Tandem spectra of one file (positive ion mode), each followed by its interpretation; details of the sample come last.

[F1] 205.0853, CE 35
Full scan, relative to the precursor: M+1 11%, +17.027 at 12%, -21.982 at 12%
57.0705:86[C4H9+] 62.0525:39 119.1200:49 149.0230:999[C8H5O3+ (loss of C4H8)] 190.0507:67
Assignment: Ion formula C12H13O3+; adduct and structure open. Elutes at 0.3 min.
Candidates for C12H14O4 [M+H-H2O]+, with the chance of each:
- Diethyl phthalate, CCOC(=O)c1ccccc1C(=O)OCC: 0.27
- Monobutyl phthalate, CCCCOC(=O)c1ccccc1C(=O)O: 0.06
- not listed: 0.67

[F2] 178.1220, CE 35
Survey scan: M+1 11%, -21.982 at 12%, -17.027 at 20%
58.0656:214[C3H8N+] 63.0909:174 91.0546:239[C7H7+ (loss of C4H9NO)] 118.1156:203 119.0493:600[C8H7O+ (loss of C3H9N)] 124.9310:165 139.8401:181 139.8529:177 161.1201:187[C11H15N+•] 178.1225:999[C11H16NO+ (precursor)]
Assignment: Ion formula C11H16NO+; adduct and structure open. Elutes at 0.5 min.

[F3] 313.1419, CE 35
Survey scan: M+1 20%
91.0545:999[C7H7+] 126.8512:61 149.0231:268[C8H5O3+] 193.1331:415
Assignment: [M+H]+ of C19H20O4: Benzyl butyl phthalate, CCCCOC(=O)c1ccccc1C(=O)OCc1ccccc1, or an isomer much like it. Class: Benzene and substituted derivatives. Elutes at 0.6 min.
Candidates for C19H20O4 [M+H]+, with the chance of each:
- Benzyl butyl phthalate, CCCCOC(=O)c1ccccc1C(=O)OCc1ccccc1: 0.43
- not listed: 0.57

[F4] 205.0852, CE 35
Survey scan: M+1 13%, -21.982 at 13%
57.0707:46[C4H9+] 121.0287:56[C7H5O2+ (loss of C5H8O)] 149.0231:999[C8H5O3+ (loss of C4H8)] 190.0495:97
Assignment: Ion formula C12H13O3+; adduct and structure open. Class: Benzene and substituted derivatives. Elutes at 0.7 min.
Candidates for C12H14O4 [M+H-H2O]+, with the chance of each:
- Monobutyl phthalate, CCCCOC(=O)c1ccccc1C(=O)O: 0.11
- not listed: 0.89

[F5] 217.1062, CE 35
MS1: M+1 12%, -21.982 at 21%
101.0602:186[C5H9O2+] 111.0443:390[C6H7O2+] 129.0540:190[C6H9O3+ (loss of C4H8O2)] 155.0701:999[C8H11O3+ (loss of C2H6O2)] 173.0808:566[C8H13O4+ (loss of C2H4O)] 184.0264:130 217.1067:247[C10H17O5+ (precursor)]
Assignment: C10H17O5+; most likely C10H16O5 as [M+H]+. No structure assigned. Elutes at 1.1 min.
Candidates, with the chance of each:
- Lactone G (AA-DEG), O=C1CCCCC(=O)OCCOCCO1 as [M+H]+: 0.30
- bis(2-hydroxyethyl) hexanedioate, O=C(CCCCC(=O)OCCO)OCCO as [M+H-H2O]+: 0.17
- not listed: 0.53

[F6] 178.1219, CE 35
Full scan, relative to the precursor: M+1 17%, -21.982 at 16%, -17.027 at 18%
54.9301:115 88.0218:115 91.0545:128[C7H7+ (loss of C4H9NO)] 98.8966:122 114.0747:121 119.0492:498[C8H7O+ (loss of C3H9N)] 178.1224:999[C11H16NO+ (precursor)]
Assignment: Ion formula C11H16NO+; adduct and structure open. Elutes at 1.4 min.

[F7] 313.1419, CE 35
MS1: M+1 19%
91.0545:999[C7H7+] 140.8753:70 149.0228:378[C8H5O3+] 152.1516:63 159.0049:72 193.1327:456
Assignment: [M+H]+ of C19H20O4: Benzyl butyl phthalate, CCCCOC(=O)c1ccccc1C(=O)OCc1ccccc1, or an isomer much like it. Class: Benzene and substituted derivatives. Elutes at 1.5 min.
Candidates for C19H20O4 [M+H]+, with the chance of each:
- Benzyl butyl phthalate, CCCCOC(=O)c1ccccc1C(=O)OCc1ccccc1: 0.42
- not listed: 0.58

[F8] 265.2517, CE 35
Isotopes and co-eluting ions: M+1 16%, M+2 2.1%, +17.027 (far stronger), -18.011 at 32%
67.0548:348[C5H7+] 69.0704:918[C5H9+] 81.0703:609[C6H9+] 83.0859:999[C6H11+] 93.0702:229[C7H9+] 95.0858:795[C7H11+] 97.1014:873[C7H13+] 109.1013:466[C8H13+] 111.1169:323[C8H15+] 121.1011:436[C9H13+] 135.1166:471[C10H15+] 149.1322:258[C11H17+] 247.2415:234[C18H31+ (loss of H2O)] 265.2516:352[C18H33O+ (precursor)]
Assignment: Ion formula C18H33O+; adduct and structure open. Class: Fatty Acyls. Elutes at 1.8 min.

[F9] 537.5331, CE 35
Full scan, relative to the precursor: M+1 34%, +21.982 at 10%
69.0704:72[C5H9+] 71.0860:38 81.0703:49[C6H9+] 83.0859:92[C6H11+] 95.0858:55[C7H11+] 97.1014:97[C7H13+] 100.0758:43[C5H10NO+] 109.1012:38 111.1169:54[C8H15+] 114.0913:41[C6H12NO+] 121.1012:42[C9H13+] 135.1165:50[C10H15+] 256.2627:999[C16H34NO+] 297.2892:40
Assignment: Ion formula C34H69N2O2+; adduct and structure open. Class: Fatty Acyls. Elutes at 1.8 min.

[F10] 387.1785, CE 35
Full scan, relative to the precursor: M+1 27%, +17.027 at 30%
105.0700:999[C8H9+] 121.0647:34
Assignment: Ion formula C22H27O6+; adduct and structure open. Elutes at 1.9 min.

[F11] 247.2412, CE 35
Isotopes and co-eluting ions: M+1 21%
67.0548:271[C5H7+] 69.0703:190[C5H9+] 79.0546:184[C6H7+] 81.0703:562[C6H9+] 83.0859:155[C6H11+] 93.0702:531[C7H9+] 95.0858:605[C7H11+] 107.0856:565[C8H11+] 109.1012:375[C8H13+] 121.1011:918[C9H13+] 135.1166:999[C10H15+] 149.1322:589[C11H17+ (loss of C7H14)] 163.1476:304[C12H19+ (loss of C6H12)] 247.2415:636[C18H31+ (precursor)]
Assignment: Ion formula C18H31+; adduct and structure open. Elutes at 1.9 min.

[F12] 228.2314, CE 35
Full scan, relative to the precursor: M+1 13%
57.0704:35[C4H9+] 67.0546:16[C5H7+] 69.0703:18[C5H9+] 71.0861:32[C5H11+] 74.0606:42[C3H8NO+] 81.0703:26[C6H9+] 83.0859:31[C6H11+] 88.0760:179[C4H10NO+] 95.0858:57[C7H11+] 97.1013:21[C7H13+] 102.0915:120[C5H12NO+] 109.1012:37[C8H13+] 116.1072:43[C6H14NO+] 228.2318:999[C14H30NO+ (precursor)]
Assignment: [M+H]+ of C14H29NO: Tetradecanamide, CCCCCCCCCCCCCC(N)=O, or an isomer much like it. Class: Fatty Acyls. Elutes at 1.9 min.
Candidates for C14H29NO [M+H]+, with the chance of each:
- Tetradecanamide, CCCCCCCCCCCCCC(N)=O: 0.91
- not listed: 0.09

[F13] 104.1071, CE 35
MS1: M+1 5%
56.0501:6[C3H6N+ (loss of C2H8O)] 58.0658:29[C3H8N+ (loss of C2H6O)] 60.0814:124[C3H10N+ (loss of C2H4O)] 61.0113:37 62.9295:5 86.0604:7 104.1072:999[C5H14NO+ (precursor)]
Assignment: Ion formula C5H14NO+; adduct and structure open. Class: Organonitrogen compounds. Possibly formed in the source. Elutes at 2.0 min.

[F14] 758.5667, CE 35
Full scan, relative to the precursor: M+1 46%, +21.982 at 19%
86.0968:129[C5H12N+] 124.9998:60[C2H6O4P+] 184.0730:999[C5H15NO4P+]
Assignment: [M+H]+ of PC 34:2, C42H80NO8P. Elutes at 2.0 min.

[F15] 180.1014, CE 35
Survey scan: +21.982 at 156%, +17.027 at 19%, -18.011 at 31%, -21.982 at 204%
60.0278:399 94.0654:728[C6H8N+ (loss of C4H6O2)] 122.0595:999[C7H8NO+ (loss of C3H6O)] 136.0756:483[C8H10NO+ (loss of C2H4O)] 147.1164:623 154.0868:741[C8H12NO2+ (loss of C2H2)]
Assignment: Ion formula C10H14NO2+; adduct and structure open. Elutes at 2.0 min.
Candidates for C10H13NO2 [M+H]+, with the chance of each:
- N-(2-methoxy-4-methylphenyl)-N-methylformamide, COc1cc(C)ccc1N(C)C=O: 0.09
- 4-(dimethylamino)-2-methoxybenzaldehyde, COc1cc(N(C)C)ccc1C=O: 0.07
- 3,3,6-trimethyl-1H-furo[3,4-c]pyridin-7-ol, Cc1ncc2c(c1O)COC2(C)C: 0.05
- not listed: 0.79

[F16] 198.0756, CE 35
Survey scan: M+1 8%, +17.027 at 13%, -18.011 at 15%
71.8775:133 92.0498:148[C6H6N+] 95.0605:297 120.0441:221[C7H6NO+ (loss of C2H6O3)] 138.0551:656[C7H8NO2+ (loss of C2H4O2)] 152.0700:999[C8H10NO2+ (loss of CH2O2)] 152.1073:140 166.0503:280[C8H8NO3+ (loss of CH4O)] 180.0657:446[C9H10NO3+ (loss of H2O)]
Assignment: C9H12NO4+; most likely C9H11NO4 as [M+H]+. No structure assigned. Elutes at 2.1 min.

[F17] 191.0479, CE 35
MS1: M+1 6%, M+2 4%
76.0220:97[C2H6NS+] 76.0397:105[C2H6NO2+] 88.0219:999[C3H6NS+] 174.0215:50[C6H8NO3S+ (loss of NH3)] 191.0485:73[C6H11N2O3S+ (precursor)]
Assignment: C6H11N2O3S+; most likely C6H10N2O3S as [M+H]+. No structure assigned. Class: Carboxylic acids and derivatives. Elutes at 2.5 min.
Candidates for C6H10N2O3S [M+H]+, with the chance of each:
- 2-[[(4R)-1,3-thiazolidine-4-carbonyl]amino]acetic acid, O=C(O)CNC(=O)C1CSCN1 (in silico): 0.19
- not listed: 0.81

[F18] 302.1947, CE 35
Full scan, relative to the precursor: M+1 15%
60.0450:39 60.0813:100[C3H10N+] 81.0703:464[C6H9+] 85.0288:393[C4H5O2+] 95.0857:42[C7H11+] 99.0807:999[C6H11O+] 144.1023:47[C7H14NO2+] 145.0490:49[C6H9O4+] 243.1229:73[C12H19O5+ (loss of C3H9N)] 302.1954:237[C15H28NO5+ (precursor)]
Assignment: C15H28NO5+; most likely C15H27NO5 as [M+H]+. No structure assigned. Elutes at 2.8 min.
Candidates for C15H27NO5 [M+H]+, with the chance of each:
- CC1CCCC(CC(=O)OC(CC(=O)[O-])C[N+](C)(C)C)O1 (in silico): 0.12
- CCC1CCC(CC(=O)OC(CC(=O)[O-])C[N+](C)(C)C)O1 (in silico): 0.03
- not listed: 0.85

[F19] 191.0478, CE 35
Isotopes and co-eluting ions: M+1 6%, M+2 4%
76.0220:67[C2H6NS+] 76.0398:74[C2H6NO2+] 88.0219:999[C3H6NS+] 174.0216:47[C6H8NO3S+ (loss of NH3)] 191.0480:72[C6H11N2O3S+ (precursor)]
Assignment: C6H11N2O3S+; most likely C6H10N2O3S as [M+H]+. No structure assigned. Class: Carboxylic acids and derivatives. Elutes at 2.9 min.
Candidates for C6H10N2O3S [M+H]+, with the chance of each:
- 2-[[(4R)-1,3-thiazolidine-4-carbonyl]amino]acetic acid, O=C(O)CNC(=O)C1CSCN1 (in silico): 0.19
- not listed: 0.81

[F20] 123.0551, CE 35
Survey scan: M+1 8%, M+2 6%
74.0569:30 80.0500:95[C5H6N+ (loss of HNCO)] 81.0706:49 95.0606:35[C5H7N2+ (loss of CO)] 96.0450:39[C5H6NO+ (loss of HCN)] 123.0553:999[C6H7N2O+ (precursor)]
Assignment: C6H7N2O+; most likely C6H6N2O as [M+H]+. No structure assigned. Elutes at 3.2 min.
Candidates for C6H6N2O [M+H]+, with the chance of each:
- Nicotinamide, NC(=O)c1cccnc1: 0.30
- Isonicotinamide, NC(=O)c1ccncc1: 0.23
- 5H-imidazo[2,1-b][1,3]oxazine, C1=COc2nccn2C1: 0.09
- not listed: 0.38

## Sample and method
Organism: Mus musculus
Acquired on: Thermo Q Exactive Orbitrap
This injection: genotype: wild type; material: placenta; method: HILIC, polarity switching, 13C-glucose tracing; chromatography: HILIC; SeQuant ZIC-HILIC (150 x 2.1mm,5um)
Study: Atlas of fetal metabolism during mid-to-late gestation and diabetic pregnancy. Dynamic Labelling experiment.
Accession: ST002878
